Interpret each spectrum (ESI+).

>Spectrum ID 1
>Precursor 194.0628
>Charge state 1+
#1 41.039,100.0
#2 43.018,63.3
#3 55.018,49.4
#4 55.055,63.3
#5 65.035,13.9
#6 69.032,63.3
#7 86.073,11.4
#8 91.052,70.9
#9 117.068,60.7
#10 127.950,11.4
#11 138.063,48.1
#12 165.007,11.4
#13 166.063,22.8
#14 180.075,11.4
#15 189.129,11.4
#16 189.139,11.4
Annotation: Best formula C10H11NOS as [M+H]+; not identified further. RT = 7.7 min CE 20.
Peak formulas, by exact mass: 41.039 C3H5+ (C7H7NOS lost); 43.018 C2H3O+ (C8H9NS lost); 55.018 C3H3O+ (C7H9NS lost); 55.055 C4H7+ (C6H5NOS lost); 69.032 C4H5O+ (C6H7NS lost); 91.052 C7H7+ (C3H5NOS lost); 117.068 C9H9+ (CH3NOS lost)

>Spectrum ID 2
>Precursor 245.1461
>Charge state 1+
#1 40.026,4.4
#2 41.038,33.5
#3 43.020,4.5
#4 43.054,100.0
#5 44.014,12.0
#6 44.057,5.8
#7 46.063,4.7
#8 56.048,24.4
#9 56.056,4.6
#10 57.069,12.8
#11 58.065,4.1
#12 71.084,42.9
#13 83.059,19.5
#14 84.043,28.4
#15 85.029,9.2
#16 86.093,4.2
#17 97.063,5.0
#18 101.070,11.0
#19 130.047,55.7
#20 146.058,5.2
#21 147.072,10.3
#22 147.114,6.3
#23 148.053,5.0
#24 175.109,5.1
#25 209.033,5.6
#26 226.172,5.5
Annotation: Ion C11H21N2O4+, likely [M+H]+ of C11H20N2O4; structure open. Likely class: Carboxylic acids and derivatives. RT = 7.4 min CE 20.
Peak formulas, by exact mass: 41.038 C3H5+; 43.054 C3H7+; 44.014 CH2NO+; 46.063 C2H8N+ (C9H13NO4 lost); 56.048 C3H6N+ (C8H15NO4 lost); 57.069 C4H9+ (C7H12N2O4 lost); 58.065 C3H8N+ (C8H13NO4 lost); 71.084 C5H11+ (C6H10N2O4 lost); 83.059 C4H7N2+ (C7H14O4 lost); 84.043 C4H6NO+ (C7H15NO3 lost); 85.029 C4H5O2+ (C7H16N2O2 lost); 97.063 C6H9O+ (C5H12N2O3 lost); 101.070 C4H9N2O+ (C7H12O3 lost); 146.058 C9H8NO+ (C2H13NO3 lost); 147.114 C6H15N2O2+ (C5H6O2 lost); 175.109 C7H15N2O3+ (C4H6O lost)

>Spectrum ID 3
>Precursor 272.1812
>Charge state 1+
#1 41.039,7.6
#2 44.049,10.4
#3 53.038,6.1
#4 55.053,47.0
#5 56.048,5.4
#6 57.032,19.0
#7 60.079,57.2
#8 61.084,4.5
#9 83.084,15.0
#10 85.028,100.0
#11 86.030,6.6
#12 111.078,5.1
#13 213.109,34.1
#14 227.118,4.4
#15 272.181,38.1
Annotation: The ion is C14H26NO4+. Likely class: Fatty Acyls. RT = 7.1 min CE 20.
Peak formulas, by exact mass: 41.039 C3H5+; 44.049 C2H6N+; 53.038 C4H5+; 55.053 C4H7+; 56.048 C3H6N+; 57.032 C3H5O+; 60.079 C3H10N+; 83.084 C6H11+ (C8H15NO4 lost); 85.028 C4H5O2+ (C10H21NO2 lost); 111.078 C7H11O+ (C7H15NO3 lost); 213.109 C11H17O4+ (C3H9N lost); 272.181 C14H26NO4+ (precursor)

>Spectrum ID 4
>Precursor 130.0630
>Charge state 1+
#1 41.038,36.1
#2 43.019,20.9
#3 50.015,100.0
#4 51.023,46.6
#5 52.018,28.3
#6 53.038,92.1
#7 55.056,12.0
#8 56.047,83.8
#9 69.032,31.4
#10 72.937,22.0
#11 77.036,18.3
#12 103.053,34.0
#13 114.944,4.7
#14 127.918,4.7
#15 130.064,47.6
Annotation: The ion is C9H8N+. RT = 7.3 min CE 20.
Peak formulas, by exact mass: 41.038 C3H5+ (C6H3N lost); 51.023 C4H3+ (C5H5N lost); 53.038 C4H5+ (C5H3N lost); 103.053 C8H7+ (HCN lost); 130.064 C9H8N+ (precursor)

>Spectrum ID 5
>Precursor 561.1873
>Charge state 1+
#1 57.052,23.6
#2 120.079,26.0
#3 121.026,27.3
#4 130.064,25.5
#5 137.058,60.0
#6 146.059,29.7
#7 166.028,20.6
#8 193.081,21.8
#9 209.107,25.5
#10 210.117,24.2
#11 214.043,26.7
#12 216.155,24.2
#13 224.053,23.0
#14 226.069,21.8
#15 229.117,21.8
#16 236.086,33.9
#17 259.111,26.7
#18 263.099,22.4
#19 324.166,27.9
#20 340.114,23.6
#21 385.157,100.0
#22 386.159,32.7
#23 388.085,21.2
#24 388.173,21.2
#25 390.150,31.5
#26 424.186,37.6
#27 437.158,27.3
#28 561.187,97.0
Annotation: No confident match or formula. RT = 7.4 min CE 20.

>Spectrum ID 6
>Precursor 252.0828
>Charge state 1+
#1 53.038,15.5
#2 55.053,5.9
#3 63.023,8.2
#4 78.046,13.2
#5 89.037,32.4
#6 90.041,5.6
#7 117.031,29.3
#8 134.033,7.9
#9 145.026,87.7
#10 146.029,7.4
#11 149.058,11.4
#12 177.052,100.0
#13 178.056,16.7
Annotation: The ion is C12H14NO5+. RT = 7.2 min CE 20.
Peak formulas, by exact mass: 53.038 C4H5+ (C8H9NO5 lost); 55.053 C4H7+ (C8H7NO5 lost); 63.023 C5H3+ (C7H11NO5 lost); 89.037 C7H5+ (C5H9NO5 lost); 117.031 C8H5O+ (C4H9NO4 lost); 145.026 C9H5O2+ (C3H9NO3 lost); 149.058 C9H9O2+ (C3H5NO3 lost); 177.052 C10H9O3+ (C2H5NO2 lost)

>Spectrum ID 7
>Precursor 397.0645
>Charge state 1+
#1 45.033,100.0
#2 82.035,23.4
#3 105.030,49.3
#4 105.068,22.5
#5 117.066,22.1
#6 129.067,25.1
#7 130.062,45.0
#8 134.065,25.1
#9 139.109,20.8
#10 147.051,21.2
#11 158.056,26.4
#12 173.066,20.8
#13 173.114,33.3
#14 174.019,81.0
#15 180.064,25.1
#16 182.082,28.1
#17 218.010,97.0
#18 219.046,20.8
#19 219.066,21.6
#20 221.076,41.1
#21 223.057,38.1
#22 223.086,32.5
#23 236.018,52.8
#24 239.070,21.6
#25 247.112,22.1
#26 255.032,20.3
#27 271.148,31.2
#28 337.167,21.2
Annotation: No annotation. RT = 7.1 min CE 20.

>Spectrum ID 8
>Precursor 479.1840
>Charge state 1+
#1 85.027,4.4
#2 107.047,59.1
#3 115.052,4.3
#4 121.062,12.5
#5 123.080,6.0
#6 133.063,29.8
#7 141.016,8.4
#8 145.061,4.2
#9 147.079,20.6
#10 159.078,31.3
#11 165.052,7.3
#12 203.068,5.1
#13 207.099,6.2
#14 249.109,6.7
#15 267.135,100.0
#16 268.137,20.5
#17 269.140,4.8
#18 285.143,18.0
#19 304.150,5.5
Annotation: Ion C24H31O10+, likely [M+H]+ of C24H30O10; structure open. Likely class: Lignan glycosides. RT = 7.9 min CE 20.
Possible structures for C24H30O10 [M+H]+ (probability): Enterodiol glucuronide, O=C(O)C1OC(Oc2cccc(CC(CO)C(CO)Cc3cccc(O)c3)c2)C(O)C(O)C1O (11%); other (89%)
Peak formulas, by exact mass: 85.027 C4H5O2+; 107.047 C7H7O+; 115.052 C9H7+; 123.080 C8H11O+; 133.063 C9H9O+; 141.016 C6H5O4+; 147.079 C10H11O+; 159.078 C11H11O+; 203.068 C12H11O3+; 207.099 C12H15O3+; 249.109 C14H17O4+; 267.135 C18H19O2+

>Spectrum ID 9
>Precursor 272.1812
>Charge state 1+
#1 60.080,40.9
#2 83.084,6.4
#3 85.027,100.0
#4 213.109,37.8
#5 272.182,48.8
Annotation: The ion is C14H26NO4+. Likely class: Fatty Acyls. RT = 7.1 min CE 20.
Peak formulas, by exact mass: 60.080 C3H10N+; 83.084 C6H11+ (C8H15NO4 lost); 85.027 C4H5O2+ (C10H21NO2 lost); 213.109 C11H17O4+ (C3H9N lost); 272.182 C14H26NO4+ (precursor)

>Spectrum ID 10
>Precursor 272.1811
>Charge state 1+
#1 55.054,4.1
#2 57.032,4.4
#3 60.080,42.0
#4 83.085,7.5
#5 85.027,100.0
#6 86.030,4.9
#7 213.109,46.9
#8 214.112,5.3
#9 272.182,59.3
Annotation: The ion is C14H26NO4+. Likely class: Fatty Acyls. RT = 7.1 min CE 20.
Peak formulas, by exact mass: 55.054 C4H7+; 57.032 C3H5O+; 60.080 C3H10N+; 83.085 C6H11+ (C8H15NO4 lost); 85.027 C4H5O2+ (C10H21NO2 lost); 213.109 C11H17O4+ (C3H9N lost); 272.182 C14H26NO4+ (precursor)

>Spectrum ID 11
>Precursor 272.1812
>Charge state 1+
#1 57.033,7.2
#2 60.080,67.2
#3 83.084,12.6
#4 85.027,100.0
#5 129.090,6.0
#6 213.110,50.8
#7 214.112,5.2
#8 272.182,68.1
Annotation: The ion is C14H26NO4+. Likely class: Fatty Acyls. RT = 7.1 min CE 20.
Peak formulas, by exact mass: 57.033 C3H5O+; 60.080 C3H10N+; 83.084 C6H11+ (C8H15NO4 lost); 85.027 C4H5O2+ (C10H21NO2 lost); 129.090 C7H13O2+ (C7H13NO2 lost); 213.110 C11H17O4+ (C3H9N lost); 272.182 C14H26NO4+ (precursor)

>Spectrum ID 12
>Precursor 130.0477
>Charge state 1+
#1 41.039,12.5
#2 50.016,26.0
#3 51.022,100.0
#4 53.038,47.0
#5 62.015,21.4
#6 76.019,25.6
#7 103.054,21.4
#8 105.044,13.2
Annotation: Ion C5H8NO3+, likely [M+H]+ of C5H7NO3; structure open. RT = 7.8 min CE 20.
Possible structures for C5H7NO3 [M+H]+ (probability): Pyroglutamic acid, O=C1CCC(C(=O)O)N1 (9%); 4-hydroxy-2,3-dihydro-1H-pyrrole-2-carboxylic acid, O=C(O)C1CC(O)=CN1 (4%); other (87%)
Peak formulas, by exact mass: 41.039 C3H5+ (C2H3NO3 lost); 51.022 C4H3+ (CH5NO3 lost); 53.038 C4H5+ (CH3NO3 lost)

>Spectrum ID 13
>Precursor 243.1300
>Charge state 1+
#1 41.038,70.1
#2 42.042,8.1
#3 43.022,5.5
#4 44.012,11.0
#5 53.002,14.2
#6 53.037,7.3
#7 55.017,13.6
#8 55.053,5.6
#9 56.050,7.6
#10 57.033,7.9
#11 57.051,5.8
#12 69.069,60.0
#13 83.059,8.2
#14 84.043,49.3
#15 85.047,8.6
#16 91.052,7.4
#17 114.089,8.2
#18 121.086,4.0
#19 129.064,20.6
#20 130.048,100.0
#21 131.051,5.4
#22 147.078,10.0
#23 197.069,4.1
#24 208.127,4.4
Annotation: Ion C11H19N2O4+, likely [M+H]+ of C11H18N2O4; structure open. Likely class: Carboxylic acids and derivatives. RT = 7.0 min CE 20.
Peak formulas, by exact mass: 41.038 C3H5+; 44.012 CH2NO+ (C10H17NO3 lost); 53.002 C3HO+ (C8H18N2O3 lost); 53.037 C4H5+ (C7H14N2O4 lost); 55.017 C3H3O+ (C8H16N2O3 lost); 55.053 C4H7+ (C7H12N2O4 lost); 56.050 C3H6N+ (C8H13NO4 lost); 57.033 C3H5O+ (C8H14N2O3 lost); 69.069 C5H9+ (C6H10N2O4 lost); 83.059 C4H7N2+ (C7H12O4 lost); 84.043 C4H6NO+ (C7H13NO3 lost); 114.089 C6H12NO+ (C5H7NO3 lost); 121.086 C5H13O3+ (C6H6N2O lost); 129.064 C5H9N2O2+ (C6H10O2 lost); 130.048 C5H8NO3+ (C6H11NO lost)

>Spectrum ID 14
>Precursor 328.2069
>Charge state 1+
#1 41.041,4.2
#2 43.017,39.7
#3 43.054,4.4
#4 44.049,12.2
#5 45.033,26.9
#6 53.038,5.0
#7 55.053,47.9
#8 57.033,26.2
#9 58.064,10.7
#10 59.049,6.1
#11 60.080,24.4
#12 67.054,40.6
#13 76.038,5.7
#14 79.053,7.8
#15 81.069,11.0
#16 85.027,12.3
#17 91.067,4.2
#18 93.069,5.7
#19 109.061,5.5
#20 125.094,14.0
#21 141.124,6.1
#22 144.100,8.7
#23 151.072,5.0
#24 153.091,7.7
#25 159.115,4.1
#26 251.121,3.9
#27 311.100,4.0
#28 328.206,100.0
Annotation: The ion is C17H30NO5+. RT = 7.7 min CE 20.
Peak formulas, by exact mass: 43.017 C2H3O+; 43.054 C3H7+; 44.049 C2H6N+; 45.033 C2H5O+; 53.038 C4H5+; 55.053 C4H7+; 57.033 C3H5O+; 58.064 C3H8N+; 59.049 C3H7O+; 60.080 C3H10N+; 67.054 C5H7+; 76.038 C2H6NO2+; 79.053 C6H7+; 81.069 C6H9+; 85.027 C4H5O2+; 93.069 C7H9+; 144.100 C7H14NO2+ (C10H16O3 lost); 153.091 C9H13O2+ (C8H17NO3 lost); 159.115 C12H15+ (C5H15NO5 lost); 328.206 C17H30NO5+ (precursor)

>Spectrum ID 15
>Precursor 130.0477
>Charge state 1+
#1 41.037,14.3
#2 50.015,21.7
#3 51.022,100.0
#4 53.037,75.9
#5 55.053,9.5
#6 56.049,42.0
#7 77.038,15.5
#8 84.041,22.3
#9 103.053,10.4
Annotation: Ion C5H8NO3+, likely [M+H]+ of C5H7NO3; structure open. Likely class: Carboxylic acids and derivatives. RT = 7.8 min CE 20.
Possible structures for C5H7NO3 [M+H]+ (probability): Pyroglutamic acid, O=C1CCC(C(=O)O)N1 (10%); 4-hydroxy-2,3-dihydro-1H-pyrrole-2-carboxylic acid, O=C(O)C1CC(O)=CN1 (4%); other (86%)
Peak formulas, by exact mass: 41.037 C3H5+ (C2H3NO3 lost); 51.022 C4H3+ (CH5NO3 lost); 53.037 C4H5+ (CH3NO3 lost); 55.053 C4H7+ (CHNO3 lost); 56.049 C3H6N+ (C2H2O3 lost)

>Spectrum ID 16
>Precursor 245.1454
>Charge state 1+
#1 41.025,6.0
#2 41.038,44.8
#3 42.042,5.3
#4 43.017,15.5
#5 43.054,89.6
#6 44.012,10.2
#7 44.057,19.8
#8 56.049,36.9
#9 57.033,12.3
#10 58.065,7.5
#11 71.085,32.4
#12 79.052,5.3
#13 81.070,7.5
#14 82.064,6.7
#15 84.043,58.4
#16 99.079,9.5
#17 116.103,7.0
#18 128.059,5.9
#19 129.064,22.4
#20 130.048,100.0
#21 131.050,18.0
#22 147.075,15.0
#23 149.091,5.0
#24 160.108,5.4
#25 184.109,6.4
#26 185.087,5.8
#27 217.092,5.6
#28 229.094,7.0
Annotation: Ion C11H21N2O4+, likely [M+H]+ of C11H20N2O4; structure open. Likely class: Carboxylic acids and derivatives. RT = 7.3 min CE 20.
Peak formulas, by exact mass: 41.038 C3H5+; 43.017 C2H3O+; 43.054 C3H7+; 44.012 CH2NO+; 56.049 C3H6N+ (C8H15NO4 lost); 57.033 C3H5O+ (C8H16N2O3 lost); 58.065 C3H8N+ (C8H13NO4 lost); 71.085 C5H11+ (C6H10N2O4 lost); 79.052 C6H7+ (C5H14N2O4 lost); 81.070 C6H9+ (C5H12N2O4 lost); 82.064 C5H8N+ (C6H13NO4 lost); 84.043 C4H6NO+ (C7H15NO3 lost); 99.079 C6H11O+ (C5H10N2O3 lost); 129.064 C5H9N2O2+ (C6H12O2 lost); 130.048 C5H8NO3+ (C6H13NO lost); 147.075 C5H11N2O3+ (C6H10O lost); 149.091 C5H13N2O3+ (C6H8O lost)

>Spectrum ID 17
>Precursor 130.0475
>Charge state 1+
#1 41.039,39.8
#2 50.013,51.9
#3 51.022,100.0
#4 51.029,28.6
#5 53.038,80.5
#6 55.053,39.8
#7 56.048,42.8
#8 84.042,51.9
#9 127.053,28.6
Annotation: Ion C5H8NO3+, likely [M+H]+ of C5H7NO3; structure open. RT = 7.6 min CE 20.
Possible structures for C5H7NO3 [M+H]+ (probability): Pyroglutamic acid, O=C1CCC(C(=O)O)N1 (9%); 4-hydroxy-2,3-dihydro-1H-pyrrole-2-carboxylic acid, O=C(O)C1CC(O)=CN1 (4%); other (87%)
Peak formulas, by exact mass: 41.039 C3H5+ (C2H3NO3 lost); 51.022 C4H3+ (CH5NO3 lost); 53.038 C4H5+ (CH3NO3 lost); 55.053 C4H7+ (CHNO3 lost); 56.048 C3H6N+ (C2H2O3 lost); 84.042 C4H6NO+ (CH2O2 lost)

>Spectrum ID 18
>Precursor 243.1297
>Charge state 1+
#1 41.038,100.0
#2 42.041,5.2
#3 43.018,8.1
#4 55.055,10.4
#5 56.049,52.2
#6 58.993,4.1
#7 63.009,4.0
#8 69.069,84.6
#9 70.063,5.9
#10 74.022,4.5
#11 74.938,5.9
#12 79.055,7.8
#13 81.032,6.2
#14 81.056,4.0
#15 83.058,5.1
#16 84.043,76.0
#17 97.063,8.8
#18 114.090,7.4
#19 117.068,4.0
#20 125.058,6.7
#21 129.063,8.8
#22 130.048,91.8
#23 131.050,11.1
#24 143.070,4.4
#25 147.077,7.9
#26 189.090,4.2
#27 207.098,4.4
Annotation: Ion C11H19N2O4+, likely [M+H]+ of C11H18N2O4; structure open. Likely class: Carboxylic acids and derivatives. RT = 7.1 min CE 20.
Peak formulas, by exact mass: 41.038 C3H5+; 43.018 C2H3O+; 55.055 C4H7+ (C7H12N2O4 lost); 56.049 C3H6N+ (C8H13NO4 lost); 63.009 CH3O3+ (C10H16N2O lost); 69.069 C5H9+ (C6H10N2O4 lost); 70.063 C4H8N+ (C7H11NO4 lost); 74.022 C2H4NO2+ (C9H15NO2 lost); 79.055 C6H7+ (C5H12N2O4 lost); 81.032 C5H5O+ (C6H14N2O3 lost); 83.058 C4H7N2+ (C7H12O4 lost); 84.043 C4H6NO+ (C7H13NO3 lost); 97.063 C6H9O+ (C5H10N2O3 lost); 114.090 C6H12NO+ (C5H7NO3 lost); 117.068 C9H9+ (C2H10N2O4 lost); 125.058 C7H9O2+ (C4H10N2O2 lost); 130.048 C5H8NO3+ (C6H11NO lost); 143.070 C7H11O3+ (C4H8N2O lost); 147.077 C5H11N2O3+ (C6H8O lost)

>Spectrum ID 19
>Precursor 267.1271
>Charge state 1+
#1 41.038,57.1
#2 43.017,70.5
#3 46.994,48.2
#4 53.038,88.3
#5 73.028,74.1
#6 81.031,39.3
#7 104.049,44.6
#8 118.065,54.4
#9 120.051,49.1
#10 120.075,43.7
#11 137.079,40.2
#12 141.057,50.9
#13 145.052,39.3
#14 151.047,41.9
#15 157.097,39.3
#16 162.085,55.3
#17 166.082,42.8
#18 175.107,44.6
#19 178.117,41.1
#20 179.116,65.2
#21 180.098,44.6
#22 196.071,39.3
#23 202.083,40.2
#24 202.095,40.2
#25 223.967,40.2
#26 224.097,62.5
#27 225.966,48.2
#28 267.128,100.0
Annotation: Ion C11H20N2NaO4+, likely [M+Na]+ of C11H20N2O4; structure open. Likely class: Carboxylic acids and derivatives. Another ion of the same compound would help confirm this. RT = 7.4 min CE 20.
Peak formulas, by exact mass: 41.038 C3H5+; 43.017 C2H3O+; 53.038 C4H5+; 73.028 C3H5O2+ (C8H15N2NaO2 lost); 104.049 C7H6N+ (C4H14NNaO4 lost); 118.065 C8H8N+ (C3H12NNaO4 lost); 137.079 C5H13O4+ (C6H7N2Na lost); 151.047 C5H8N2NaO2+ (C6H12O2 lost); 166.082 C7H13NNaO2+ (C4H7NO2 lost); 180.098 C8H15NNaO2+ (C3H5NO2 lost); 267.128 C11H20N2NaO4+ (precursor)

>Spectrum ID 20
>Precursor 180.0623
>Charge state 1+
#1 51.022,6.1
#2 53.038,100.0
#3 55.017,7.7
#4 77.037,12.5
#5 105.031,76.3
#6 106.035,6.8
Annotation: The ion is C9H10NO3+. Likely class: Benzene and substituted derivatives. RT = 7.0 min CE 20.
Peak formulas, by exact mass: 51.022 C4H3+ (C5H7NO3 lost); 53.038 C4H5+ (C5H5NO3 lost); 55.017 C3H3O+ (C6H7NO2 lost); 77.037 C6H5+ (C3H5NO3 lost); 105.031 C7H5O+ (C2H5NO2 lost)

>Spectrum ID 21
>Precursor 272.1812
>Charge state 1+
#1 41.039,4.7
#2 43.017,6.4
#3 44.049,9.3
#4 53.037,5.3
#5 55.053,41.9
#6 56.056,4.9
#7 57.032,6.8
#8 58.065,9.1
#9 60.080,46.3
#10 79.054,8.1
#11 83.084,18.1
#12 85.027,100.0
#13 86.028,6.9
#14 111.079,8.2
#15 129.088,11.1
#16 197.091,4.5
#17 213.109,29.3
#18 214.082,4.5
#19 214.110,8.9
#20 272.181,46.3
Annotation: The ion is C14H26NO4+. Likely class: Fatty Acyls. RT = 7.0 min CE 20.
Peak formulas, by exact mass: 41.039 C3H5+; 43.017 C2H3O+; 44.049 C2H6N+; 53.037 C4H5+; 55.053 C4H7+; 57.032 C3H5O+; 58.065 C3H8N+; 60.080 C3H10N+; 79.054 C6H7+ (C8H19NO4 lost); 83.084 C6H11+ (C8H15NO4 lost); 85.027 C4H5O2+ (C10H21NO2 lost); 111.079 C7H11O+ (C7H15NO3 lost); 213.109 C11H17O4+ (C3H9N lost)

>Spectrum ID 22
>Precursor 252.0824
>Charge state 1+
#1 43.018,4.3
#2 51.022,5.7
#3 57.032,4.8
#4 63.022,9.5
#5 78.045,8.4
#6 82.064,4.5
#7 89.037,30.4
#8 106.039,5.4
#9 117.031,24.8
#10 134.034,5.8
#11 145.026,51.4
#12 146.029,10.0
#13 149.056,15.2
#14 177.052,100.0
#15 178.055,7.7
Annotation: The ion is C12H14NO5+. RT = 7.2 min CE 20.
Peak formulas, by exact mass: 43.018 C2H3O+; 51.022 C4H3+; 57.032 C3H5O+ (C9H9NO4 lost); 63.022 C5H3+ (C7H11NO5 lost); 82.064 C5H8N+ (C7H6O5 lost); 89.037 C7H5+ (C5H9NO5 lost); 117.031 C8H5O+ (C4H9NO4 lost); 145.026 C9H5O2+ (C3H9NO3 lost); 177.052 C10H9O3+ (C2H5NO2 lost)

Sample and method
Organism or sample type: Homo sapiens
Mass spectrometer: Bruker TIMS tof MS
Study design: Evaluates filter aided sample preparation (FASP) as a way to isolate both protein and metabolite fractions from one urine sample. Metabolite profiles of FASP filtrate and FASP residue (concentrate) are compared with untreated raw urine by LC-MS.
Extract: untreated raw urine
Material: urine
This injection: sample source: Urine; chromatography: Reversed phase; Bruker Intensity Solo 1.8 C18-2 (2.1 × 100 mm 1.8 μm 90 Å)
Study: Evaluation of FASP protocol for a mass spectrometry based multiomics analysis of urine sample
